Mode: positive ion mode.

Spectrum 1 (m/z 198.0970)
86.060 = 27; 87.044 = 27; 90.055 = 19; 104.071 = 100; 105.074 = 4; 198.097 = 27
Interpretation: Tentative composition C6H16NO6+.
Peak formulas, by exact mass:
- m/z 198.097 C6H16NO6+ (precursor)
- m/z 104.071 C4H10NO2+ (C2H6O4 lost)
- m/z 90.055 C3H8NO2+
- m/z 87.044 C4H7O2+
- m/z 86.060 C4H8NO+

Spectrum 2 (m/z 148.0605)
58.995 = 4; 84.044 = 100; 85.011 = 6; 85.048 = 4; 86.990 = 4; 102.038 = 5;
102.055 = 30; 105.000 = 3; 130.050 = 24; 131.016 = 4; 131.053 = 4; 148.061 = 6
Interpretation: glutamic acid, C5H9NO4, [M+H]+, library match (level 2). SMILES NC(CCC(=O)O)C(=O)O. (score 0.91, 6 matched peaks).
Peak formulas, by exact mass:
- m/z 148.061 C5H10NO4+ (precursor)
- m/z 130.050 C5H8NO3+ (H2O lost)
- m/z 102.055 C4H8NO2+ (CH2O2 lost)
- m/z 84.044 C4H6NO+ (CH2O2 + H2O lost)

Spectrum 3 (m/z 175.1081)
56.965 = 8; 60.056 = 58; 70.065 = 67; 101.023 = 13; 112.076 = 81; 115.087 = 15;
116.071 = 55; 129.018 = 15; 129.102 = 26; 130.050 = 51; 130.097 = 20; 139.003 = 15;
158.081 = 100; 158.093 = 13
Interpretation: Ion formula C7H15N2O3+; adduct and structure open.
Peak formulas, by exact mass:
- m/z 158.081 C7H12NO3+ (NH3 lost)
- m/z 130.050 C5H8NO3+ (C2H7N lost)
- m/z 129.102 C6H13N2O+ (CH2O2 lost)
- m/z 116.071 C5H10NO2+ (C2H5NO lost)
- m/z 115.087 C5H11N2O+ (C2H4O2 lost)
- m/z 112.076 C6H10NO+ (CH5NO2 lost)
- m/z 101.023 C4H5O3+ (C3H10N2 lost)
- m/z 70.065 C4H8N+
